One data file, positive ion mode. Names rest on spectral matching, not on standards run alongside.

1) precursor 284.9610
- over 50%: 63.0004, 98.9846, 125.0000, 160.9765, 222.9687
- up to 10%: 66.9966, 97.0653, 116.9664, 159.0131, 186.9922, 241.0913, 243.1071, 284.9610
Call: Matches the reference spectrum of Tris(2-chloroethyl) phosphate. Formula C6H12Cl3O4P, ion [M+H]+, structure O=P(OCCCl)(OCCCl)OCCCl. Compound class: Organic acids and derivatives > Organic phosphoric acids and derivatives. RT 8.2 min.

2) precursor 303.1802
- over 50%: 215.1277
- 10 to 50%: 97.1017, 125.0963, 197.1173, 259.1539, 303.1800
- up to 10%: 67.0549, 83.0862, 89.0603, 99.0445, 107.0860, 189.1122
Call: C15H27O6+; most likely C15H26O6 as [M+H]+. No structure assigned. RT 7.9 min.
Assigned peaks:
- 89.0603 C4H9O2+
- 97.1017 C7H13+
- 99.0445 C5H7O2+
- 107.0860 C8H11+
- 125.0963 C8H13O+
- 189.1122 C9H17O4+
- 197.1173 C11H17O3+
- 215.1277 C11H19O4+ (loss of C4H8O2)
- 259.1539 C13H23O5+ (loss of C2H4O)
- 303.1800 C15H27O6+ precursor
Possible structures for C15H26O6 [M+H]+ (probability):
- O=C1CCCCCCCC(=O)OCCOCCOCCO1 (in silico), p=0.17
- none of these, p=0.83

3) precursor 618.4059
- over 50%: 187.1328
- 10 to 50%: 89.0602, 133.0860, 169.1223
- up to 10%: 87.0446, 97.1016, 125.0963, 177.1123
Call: C28H60NO13+; most likely C28H56O13 as [M+NH4]+. No structure assigned. Class: Fatty Acyls. RT 7.8 min.
Assigned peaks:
- 89.0602 C4H9O2+
- 97.1016 C7H13+
- 125.0963 C8H13O+
- 133.0860 C6H13O3+
- 169.1223 C10H17O2+
- 177.1123 C8H17O4+
- 187.1328 C10H19O3+
Possible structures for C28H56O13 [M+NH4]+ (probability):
- O=C(CCCCCCCO)OCCOCCOCCOCCOCCOCCOCCOCCOCCOCCO (in silico), p=0.16
- CCCCCC(O)CC(=O)OCCOCCOCCOCCOCCOCCOCCOCCOCCOCCO (in silico), p=0.04
- none of these, p=0.80

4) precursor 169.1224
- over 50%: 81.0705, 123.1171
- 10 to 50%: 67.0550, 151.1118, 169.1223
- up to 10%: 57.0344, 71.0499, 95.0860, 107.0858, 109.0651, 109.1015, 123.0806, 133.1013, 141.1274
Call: C10H17O2+; most likely C10H16O2 as [M+H]+. No structure assigned. RT 8.5 min.
Assigned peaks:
- 67.0550 C5H7+
- 71.0499 C4H7O+ (loss of C6H10O)
- 81.0705 C6H9+ (loss of C4H8O2)
- 95.0860 C7H11+ (loss of C3H6O2)
- 107.0858 C8H11+ (loss of C2H6O2)
- 109.0651 C7H9O+ (loss of C3H8O)
- 109.1015 C8H13+ (loss of C2H4O2)
- 123.0806 C8H11O+ (loss of C2H6O)
- 123.1171 C9H15+ (loss of CH2O2)
- 133.1013 C10H13+ (loss of 2 H2O)
- 141.1274 C9H17O+ (loss of CO)
- 151.1118 C10H15O+ (loss of H2O)
- 169.1223 C10H17O2+ precursor
Possible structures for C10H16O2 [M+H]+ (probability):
- Chrysanthemic acid, CC(C)=CC1C(C(=O)O)C1(C)C, p=0.10
- CC1COC(=O)C2C(C)CCC12, p=0.07
- none of these, p=0.83

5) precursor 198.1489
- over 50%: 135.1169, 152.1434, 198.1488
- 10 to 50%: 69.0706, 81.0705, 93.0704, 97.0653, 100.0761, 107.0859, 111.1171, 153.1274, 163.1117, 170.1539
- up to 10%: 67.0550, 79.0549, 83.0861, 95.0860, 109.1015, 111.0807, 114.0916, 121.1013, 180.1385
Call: Composition C11H20NO2+; not identified further. RT 8.2 min.
Assigned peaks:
- 67.0550 C5H7+
- 69.0706 C5H9+
- 79.0549 C6H7+
- 81.0705 C6H9+
- 83.0861 C6H11+
- 93.0704 C7H9+
- 95.0860 C7H11+
- 97.0653 C6H9O+
- 100.0761 C5H10NO+ (loss of C6H10O)
- 107.0859 C8H11+ (loss of C3H9NO2)
- 109.1015 C8H13+ (loss of C3H7NO2)
- 111.0807 C7H11O+ (loss of C4H9NO)
- 111.1171 C8H15+ (loss of C3H5NO2)
- 114.0916 C6H12NO+ (loss of C5H8O)
- 121.1013 C9H13+ (loss of C2H7NO2)
- 135.1169 C10H15+ (loss of CH5NO2)
- 152.1434 C10H18N+ (loss of CH2O2)
- 153.1274 C10H17O+ (loss of CH3NO)
- 163.1117 C11H15O+ (loss of H2O + NH3)
- 170.1539 C10H20NO+ (loss of CO)
- 180.1385 C11H18NO+ (loss of H2O)
- 198.1488 C11H20NO2+ precursor

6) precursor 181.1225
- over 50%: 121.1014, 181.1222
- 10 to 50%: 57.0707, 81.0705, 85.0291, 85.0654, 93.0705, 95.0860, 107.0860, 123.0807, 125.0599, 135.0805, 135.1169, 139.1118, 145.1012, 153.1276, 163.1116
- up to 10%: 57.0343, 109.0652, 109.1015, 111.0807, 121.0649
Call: Tentative: Dihydroactinidiolide (C11H16O2, [M+H]+), CC1(C)CCCC2(C)OC(=O)C=C12, or a close isomer. (Benzofurans). RT 8.3 min.
Assigned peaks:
- 57.0707 C4H9+
- 81.0705 C6H9+
- 93.0705 C7H9+ (loss of C4H8O2)
- 95.0860 C7H11+ (loss of C4H6O2)
- 107.0860 C8H11+ (loss of C3H6O2)
- 109.1015 C8H13+ (loss of C3H4O2)
- 121.0649 C8H9O+ (loss of C3H8O)
- 121.1014 C9H13+ (loss of C2H4O2)
- 123.0807 C8H11O+ (loss of C3H6O)
- 125.0599 C7H9O2+ (loss of C4H8)
- 135.1169 C10H15+ (loss of CH2O2)
- 145.1012 C11H13+ (loss of 2 H2O)
- 153.1276 C10H17O+ (loss of CO)
- 163.1116 C11H15O+ (loss of H2O)
- 181.1222 C11H17O2+ precursor

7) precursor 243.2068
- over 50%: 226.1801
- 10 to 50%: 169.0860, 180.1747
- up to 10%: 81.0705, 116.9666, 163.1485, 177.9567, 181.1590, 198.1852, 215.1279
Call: C13H27N2O2+; most likely C13H26N2O2 as [M+H]+. No structure assigned. Class: Fatty Acyls. RT 8.5 min.
Assigned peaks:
- 163.1485 C12H19+ (loss of CH8N2O2)
- 180.1747 C12H22N+ (loss of CH5NO2)
- 181.1590 C12H21O+ (loss of CH6N2O)
- 198.1852 C12H24NO+ (loss of CH3NO)
- 226.1801 C13H24NO2+ (loss of NH3)
Possible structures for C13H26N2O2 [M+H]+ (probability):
- tridecanediamide, NC(=O)CCCCCCCCCCCC(N)=O, p=0.39
- none of these, p=0.61

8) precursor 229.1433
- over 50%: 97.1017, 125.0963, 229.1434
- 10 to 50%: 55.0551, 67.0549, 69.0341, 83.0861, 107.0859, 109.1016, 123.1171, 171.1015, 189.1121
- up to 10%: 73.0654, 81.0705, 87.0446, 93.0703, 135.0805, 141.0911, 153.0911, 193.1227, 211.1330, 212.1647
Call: Composition C12H21O4+; not identified further. RT 8.2 min.
Assigned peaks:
- 55.0551 C4H7+
- 67.0549 C5H7+
- 69.0341 C4H5O+
- 73.0654 C4H9O+
- 81.0705 C6H9+
- 83.0861 C6H11+
- 87.0446 C4H7O2+
- 93.0703 C7H9+
- 97.1017 C7H13+
- 107.0859 C8H11+
- 109.1016 C8H13+
- 123.1171 C9H15+
- 125.0963 C8H13O+
- 135.0805 C9H11O+ (loss of C3H10O3)
- 141.0911 C8H13O2+ (loss of C4H8O2)
- 153.0911 C9H13O2+ (loss of C3H8O2)
- 171.1015 C9H15O3+ (loss of C3H6O)
- 189.1121 C9H17O4+ (loss of C3H4)
- 193.1227 C12H17O2+ (loss of 2 H2O)
- 211.1330 C12H19O3+ (loss of H2O)
- 229.1434 C12H21O4+ precursor
Possible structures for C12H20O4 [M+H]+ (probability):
- 1,5-dioxacyclotetradecane-6,14-dione, O=C1CCCCCCCC(=O)OCCCO1, p=0.38
- 2-methyl-1,4-dioxacyclotridecane-5,13-dione, CC1COC(=O)CCCCCCCC(=O)O1, p=0.12
- none of these, p=0.50

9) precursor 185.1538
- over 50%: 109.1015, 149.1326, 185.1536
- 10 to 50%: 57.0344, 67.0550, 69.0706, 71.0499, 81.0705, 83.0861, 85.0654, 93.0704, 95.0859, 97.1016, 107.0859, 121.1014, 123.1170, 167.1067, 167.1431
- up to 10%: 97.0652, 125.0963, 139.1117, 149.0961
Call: C11H21O2+; most likely C11H20O2 as [M+H]+. No structure assigned. RT 8.3 min.
Assigned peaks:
- 57.0344 C3H5O+
- 67.0550 C5H7+
- 69.0706 C5H9+
- 71.0499 C4H7O+
- 81.0705 C6H9+
- 83.0861 C6H11+
- 85.0654 C5H9O+
- 93.0704 C7H9+ (loss of C4H12O2)
- 95.0859 C7H11+ (loss of C4H10O2)
- 97.0652 C6H9O+ (loss of C5H12O)
- 97.1016 C7H13+ (loss of C4H8O2)
- 107.0859 C8H11+ (loss of C3H10O2)
- 109.1015 C8H13+ (loss of C3H8O2)
- 121.1014 C9H13+ (loss of C2H8O2)
- 123.1170 C9H15+ (loss of C2H6O2)
- 125.0963 C8H13O+ (loss of C3H8O)
- 139.1117 C9H15O+ (loss of C2H6O)
- 149.1326 C11H17+ (loss of 2 H2O)
- 167.1431 C11H19O+ (loss of H2O)
- 185.1536 C11H21O2+ precursor

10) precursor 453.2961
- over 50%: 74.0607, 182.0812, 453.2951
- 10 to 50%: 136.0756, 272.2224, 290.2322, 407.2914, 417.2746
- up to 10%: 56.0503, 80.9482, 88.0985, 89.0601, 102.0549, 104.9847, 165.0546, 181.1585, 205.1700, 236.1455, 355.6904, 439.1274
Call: Best ion formula, uncertain: C24H41N2O6+. RT 8.5 min.
Assigned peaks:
- 56.0503 C3H6N+
- 74.0607 C3H8NO+
- 102.0549 C4H8NO2+
- 136.0756 C8H10NO+
- 165.0546 C9H9O3+
- 181.1585 C12H21O+
- 182.0812 C9H12NO3+
- 205.1700 C13H21N2+
- 272.2224 C15H30NO3+
- 407.2914 C23H39N2O4+ (loss of CH2O2)
- 417.2746 C24H37N2O4+ (loss of 2 H2O)
- 453.2951 C24H41N2O6+ precursor

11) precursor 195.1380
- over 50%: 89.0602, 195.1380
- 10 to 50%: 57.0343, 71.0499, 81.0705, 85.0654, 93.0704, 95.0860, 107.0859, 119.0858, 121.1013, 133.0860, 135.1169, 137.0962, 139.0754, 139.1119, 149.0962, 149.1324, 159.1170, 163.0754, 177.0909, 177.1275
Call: Composition C12H19O2+; not identified further. RT 8.3 min.
Assigned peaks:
- 57.0343 C3H5O+
- 71.0499 C4H7O+
- 81.0705 C6H9+
- 85.0654 C5H9O+
- 93.0704 C7H9+
- 95.0860 C7H11+
- 107.0859 C8H11+ (loss of C4H8O2)
- 119.0858 C9H11+ (loss of C3H8O2)
- 121.1013 C9H13+ (loss of C3H6O2)
- 135.1169 C10H15+ (loss of C2H4O2)
- 137.0962 C9H13O+ (loss of C3H6O)
- 139.0754 C8H11O2+ (loss of C4H8)
- 139.1119 C9H15O+ (loss of C3H4O)
- 149.0962 C10H13O+ (loss of C2H6O)
- 149.1324 C11H17+ (loss of CH2O2)
- 159.1170 C12H15+ (loss of 2 H2O)
- 177.1275 C12H17O+ (loss of H2O)
- 195.1380 C12H19O2+ precursor

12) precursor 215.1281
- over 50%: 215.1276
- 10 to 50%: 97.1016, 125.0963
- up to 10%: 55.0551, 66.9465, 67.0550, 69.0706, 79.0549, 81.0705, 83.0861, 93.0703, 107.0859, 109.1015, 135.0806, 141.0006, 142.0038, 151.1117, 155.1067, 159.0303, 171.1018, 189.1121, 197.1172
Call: Composition C11H19O4+; not identified further. RT 8.0 min.
Assigned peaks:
- 55.0551 C4H7+
- 67.0550 C5H7+
- 69.0706 C5H9+
- 79.0549 C6H7+
- 81.0705 C6H9+
- 83.0861 C6H11+
- 93.0703 C7H9+
- 97.1016 C7H13+
- 107.0859 C8H11+
- 109.1015 C8H13+
- 125.0963 C8H13O+ (loss of C3H6O3)
- 135.0806 C9H11O+ (loss of C2H8O3)
- 151.1117 C10H15O+ (loss of CH2O2 + H2O)
- 155.1067 C9H15O2+ (loss of C2H4O2)
- 171.1018 C9H15O3+ (loss of C2H4O)
- 189.1121 C9H17O4+ (loss of C2H2)
- 197.1172 C11H17O3+ (loss of H2O)
- 215.1276 C11H19O4+ precursor

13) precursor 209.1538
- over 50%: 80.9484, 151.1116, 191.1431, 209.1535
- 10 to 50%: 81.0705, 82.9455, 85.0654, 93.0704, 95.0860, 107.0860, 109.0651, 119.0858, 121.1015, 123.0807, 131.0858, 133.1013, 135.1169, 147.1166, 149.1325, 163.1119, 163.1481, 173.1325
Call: Composition C13H21O2+; not identified further. RT 8.3 min.
Assigned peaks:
- 81.0705 C6H9+
- 85.0654 C5H9O+
- 93.0704 C7H9+
- 95.0860 C7H11+
- 107.0860 C8H11+
- 109.0651 C7H9O+
- 119.0858 C9H11+ (loss of C4H10O2)
- 121.1015 C9H13+ (loss of C4H8O2)
- 123.0807 C8H11O+ (loss of C5H10O)
- 131.0858 C10H11+ (loss of C3H10O2)
- 133.1013 C10H13+ (loss of C3H8O2)
- 135.1169 C10H15+ (loss of C3H6O2)
- 147.1166 C11H15+ (loss of C2H6O2)
- 149.1325 C11H17+ (loss of C2H4O2)
- 151.1116 C10H15O+ (loss of C3H6O)
- 163.1119 C11H15O+ (loss of C2H6O)
- 163.1481 C12H19+ (loss of CH2O2)
- 173.1325 C13H17+ (loss of 2 H2O)
- 191.1431 C13H19O+ (loss of H2O)
- 209.1535 C13H21O2+ precursor
Possible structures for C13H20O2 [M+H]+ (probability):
- CC(=O)C=CC12OC1(C)CCCC2(C)C, p=0.11
- 3,3,5-trimethyl-4-[(E)-3-oxobut-1-enyl]cyclohexan-1-one, CC(=O)C=CC1C(C)CC(=O)CC1(C)C, p=0.03
- none of these, p=0.86

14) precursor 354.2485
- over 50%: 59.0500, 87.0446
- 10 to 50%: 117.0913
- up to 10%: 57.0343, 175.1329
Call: C16H36NO7+; most likely C16H32O7 as [M+NH4]+. No structure assigned. RT 8.0 min.
Assigned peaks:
- 57.0343 C3H5O+
- 59.0500 C3H7O+
- 87.0446 C4H7O2+
- 117.0913 C6H13O2+
Possible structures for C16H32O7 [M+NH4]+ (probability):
- CC(O)COC(C)COC(C)COC(C)COC(C)COC=O (in silico), p=0.11
- CC(COC(C)COC(C)COC(C)COC(C)CO)OC=O (in silico), p=0.05
- none of these, p=0.84

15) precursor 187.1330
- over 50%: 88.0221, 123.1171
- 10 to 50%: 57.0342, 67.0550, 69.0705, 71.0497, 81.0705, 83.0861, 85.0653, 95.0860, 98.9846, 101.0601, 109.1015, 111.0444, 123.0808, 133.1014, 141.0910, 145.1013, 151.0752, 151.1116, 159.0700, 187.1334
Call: C10H19O3+; most likely C10H18O3 as [M+H]+. No structure assigned. RT 8.1 min.
Assigned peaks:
- 57.0342 C3H5O+
- 67.0550 C5H7+
- 69.0705 C5H9+
- 71.0497 C4H7O+
- 81.0705 C6H9+
- 83.0861 C6H11+
- 85.0653 C5H9O+
- 95.0860 C7H11+ (loss of C3H8O3)
- 101.0601 C5H9O2+ (loss of C5H10O)
- 109.1015 C8H13+ (loss of C2H6O3)
- 123.0808 C8H11O+ (loss of C2H8O2)
- 123.1171 C9H15+ (loss of CH2O2 + H2O)
- 133.1014 C10H13+ (loss of 3 H2O)
- 141.0910 C8H13O2+ (loss of C2H6O)
- 151.1116 C10H15O+ (loss of 2 H2O)
- 187.1334 C10H19O3+ precursor
Possible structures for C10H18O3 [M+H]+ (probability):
- Cyclobutyrol, CCC(C(=O)O)C1(O)CCCCC1, p=0.08
- 9-oxo capric acid, CC(=O)CCCCCCCC(=O)O, p=0.07
- none of these, p=0.85

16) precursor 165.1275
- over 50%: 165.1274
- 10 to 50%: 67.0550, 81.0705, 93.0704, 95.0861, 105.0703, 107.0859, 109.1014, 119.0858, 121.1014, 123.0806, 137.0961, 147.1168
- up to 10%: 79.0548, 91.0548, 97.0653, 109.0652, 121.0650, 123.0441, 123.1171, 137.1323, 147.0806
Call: Composition C11H17O+; not identified further. Class: Organooxygen compounds. RT 8.4 min.
Assigned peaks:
- 67.0550 C5H7+ (loss of C6H10O)
- 79.0548 C6H7+ (loss of C5H10O)
- 81.0705 C6H9+ (loss of C5H8O)
- 91.0548 C7H7+ (loss of C4H10O)
- 93.0704 C7H9+ (loss of C4H8O)
- 95.0861 C7H11+ (loss of C4H6O)
- 97.0653 C6H9O+ (loss of C5H8)
- 105.0703 C8H9+ (loss of C3H8O)
- 107.0859 C8H11+ (loss of C3H6O)
- 109.0652 C7H9O+ (loss of C4H8)
- 109.1014 C8H13+ (loss of C3H4O)
- 119.0858 C9H11+ (loss of C2H6O)
- 121.0650 C8H9O+ (loss of C3H8)
- 121.1014 C9H13+ (loss of C2H4O)
- 123.0806 C8H11O+ (loss of C3H6)
- 123.1171 C9H15+ (loss of C2H2O)
- 137.0961 C9H13O+ (loss of C2H4)
- 137.1323 C10H17+ (loss of CO)
- 147.1168 C11H15+ (loss of H2O)
- 165.1274 C11H17O+ precursor

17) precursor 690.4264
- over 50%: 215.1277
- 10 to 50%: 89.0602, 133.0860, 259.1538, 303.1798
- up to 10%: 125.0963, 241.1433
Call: C31H64NO15+; most likely C31H60O15 as [M+NH4]+. No structure assigned. RT 8.2 min.
Assigned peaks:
- 89.0602 C4H9O2+
- 133.0860 C6H13O3+
- 215.1277 C11H19O4+
- 259.1538 C13H23O5+
Possible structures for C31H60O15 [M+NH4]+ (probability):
- O=C(O)CCCCCCCC(=O)OCCOCCOCCOCCOCCOCCOCCOCCOCCOCCOCCO (in silico), p=0.20
- none of these, p=0.80

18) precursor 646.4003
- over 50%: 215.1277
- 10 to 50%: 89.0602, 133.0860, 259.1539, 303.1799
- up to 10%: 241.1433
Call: C29H60NO14+; most likely C29H56O14 as [M+NH4]+. No structure assigned. RT 8.1 min.
Assigned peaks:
- 89.0602 C4H9O2+
- 133.0860 C6H13O3+
- 215.1277 C11H19O4+
- 259.1539 C13H23O5+
Possible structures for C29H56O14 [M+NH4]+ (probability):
- O=C(O)CCCCCCCC(=O)OCCOCCOCCOCCOCCOCCOCCOCCOCCOCCO (in silico), p=0.16
- none of these, p=0.84

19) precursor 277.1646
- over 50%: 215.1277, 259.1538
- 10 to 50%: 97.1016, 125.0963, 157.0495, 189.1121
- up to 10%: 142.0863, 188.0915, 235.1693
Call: C13H25O6+; most likely C13H24O6 as [M+H]+. No structure assigned. RT 7.8 min.
Assigned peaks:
- 97.1016 C7H13+
- 125.0963 C8H13O+
- 189.1121 C9H17O4+ (loss of C4H8O2)
- 215.1277 C11H19O4+ (loss of C2H6O2)
Possible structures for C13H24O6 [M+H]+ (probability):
- bis(2-hydroxyethyl) nonanedioate, O=C(CCCCCCCC(=O)OCCO)OCCO, p=0.48
- 9-[2-(2-hydroxyethoxy)ethoxy]-9-oxononanoic acid, O=C(O)CCCCCCCC(=O)OCCOCCO, p=0.10
- none of these, p=0.42

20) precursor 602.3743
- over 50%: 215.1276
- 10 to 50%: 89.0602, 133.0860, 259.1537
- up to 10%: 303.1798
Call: C27H56NO13+; most likely C27H52O13 as [M+NH4]+. No structure assigned. RT 8.1 min.
Assigned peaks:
- 89.0602 C4H9O2+
- 133.0860 C6H13O3+
- 215.1276 C11H19O4+
Possible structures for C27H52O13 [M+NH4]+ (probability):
- O=C(O)CCCCCCCC(=O)OCCOCCOCCOCCOCCOCCOCCOCCOCCO (in silico), p=0.15
- O=C(CCCCCCCC(=O)OCCOCCOCCOCCOCCO)OCCOCCOCCOCCO (in silico), p=0.07
- none of these, p=0.78

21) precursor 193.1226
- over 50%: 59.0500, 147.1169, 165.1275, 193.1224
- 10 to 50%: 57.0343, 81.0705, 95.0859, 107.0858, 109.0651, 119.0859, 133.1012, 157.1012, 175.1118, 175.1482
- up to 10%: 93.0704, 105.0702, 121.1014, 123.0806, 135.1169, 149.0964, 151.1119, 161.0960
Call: Composition C12H17O2+; not identified further. RT 8.3 min.
Assigned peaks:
- 57.0343 C3H5O+
- 59.0500 C3H7O+
- 81.0705 C6H9+
- 93.0704 C7H9+
- 95.0859 C7H11+ (loss of C5H6O2)
- 105.0702 C8H9+ (loss of C4H8O2)
- 107.0858 C8H11+ (loss of C4H6O2)
- 109.0651 C7H9O+ (loss of C5H8O)
- 119.0859 C9H11+ (loss of C3H6O2)
- 121.1014 C9H13+ (loss of C3H4O2)
- 123.0806 C8H11O+ (loss of C4H6O)
- 133.1012 C10H13+ (loss of C2H4O2)
- 135.1169 C10H15+ (loss of C2H2O2)
- 147.1169 C11H15+ (loss of CH2O2)
- 149.0964 C10H13O+ (loss of C2H4O)
- 151.1119 C10H15O+ (loss of C2H2O)
- 157.1012 C12H13+ (loss of 2 H2O)
- 161.0960 C11H13O+ (loss of CH4O)
- 165.1275 C11H17O+ (loss of CO)
- 175.1118 C12H15O+ (loss of H2O)
- 193.1224 C12H17O2+ precursor

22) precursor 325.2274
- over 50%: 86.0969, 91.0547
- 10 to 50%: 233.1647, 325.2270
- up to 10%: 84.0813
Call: Composition C21H29N2O+; not identified further. Class: Carboxylic acids and derivatives. RT 7.8 min.
Assigned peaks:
- 84.0813 C5H10N+
- 86.0969 C5H12N+
- 91.0547 C7H7+
- 233.1647 C14H21N2O+ (loss of C7H8)
- 325.2270 C21H29N2O+ precursor

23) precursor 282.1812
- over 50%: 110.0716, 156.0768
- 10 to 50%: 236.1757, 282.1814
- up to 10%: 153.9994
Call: C14H23N3O3, [M+H]+, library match (level 2). SMILES C(CCCCC)CC(=O)NC(Cc1c[nH]cn1)C(=O)O. RT 7.8 min.
Assigned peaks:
- 110.0716 C5H8N3+ histidine immonium
- 156.0768 C6H10N3O2+ from *NC(Cc1c[nH]cn1)C(=O)O
- 236.1757 C13H22N3O+ (loss of CH2O2)
- 282.1814 C14H24N3O3+ precursor

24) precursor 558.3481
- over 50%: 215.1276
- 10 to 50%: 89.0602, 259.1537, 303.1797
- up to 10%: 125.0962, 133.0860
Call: C25H52NO12+; most likely C25H48O12 as [M+NH4]+. No structure assigned. RT 8.1 min.
Assigned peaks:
- 89.0602 C4H9O2+
- 133.0860 C6H13O3+
- 215.1276 C11H19O4+
Possible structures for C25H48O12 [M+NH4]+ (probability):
- O=C(O)CCCCCCCC(=O)OCCOCCOCCOCCOCCOCCOCCOCCO (in silico), p=0.13
- O=C(CCCCCCCC(=O)OCCOCCOCCOCCO)OCCOCCOCCOCCO (in silico), p=0.09
- none of these, p=0.78

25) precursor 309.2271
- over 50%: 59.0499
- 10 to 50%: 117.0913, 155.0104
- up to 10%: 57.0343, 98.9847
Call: C15H33O6+; most likely C15H32O6 as [M+H]+. No structure assigned. Class: Organooxygen compounds. RT 7.9 min.
Assigned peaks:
- 57.0343 C3H5O+
- 59.0499 C3H7O+
- 117.0913 C6H13O2+
Possible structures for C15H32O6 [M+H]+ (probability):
- PPG (5), CC(O)COC(C)COC(C)COC(C)COC(C)CO, p=0.30
- CC(O)COCC(C)OC(C)COCC(C)OC(C)CO, p=0.05
- CC(O)COC(C)COCC(C)OCC(C)OCC(C)O, p=0.03
- none of these, p=0.62

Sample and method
Source given for the study: Bathymodiolus antarcticus|1684310
MS platform: Q Exactive
Preparation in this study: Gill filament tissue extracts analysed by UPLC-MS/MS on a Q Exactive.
Sample metadata: material: gill filament
Dataset: MetaboLights MTBLS746 - GNPS Spatial metabolomics of in situ, host-microbe interactions (UPLC-MS/MS assay)
Keywords: GNPS Metabolomics MetaboLights
Repository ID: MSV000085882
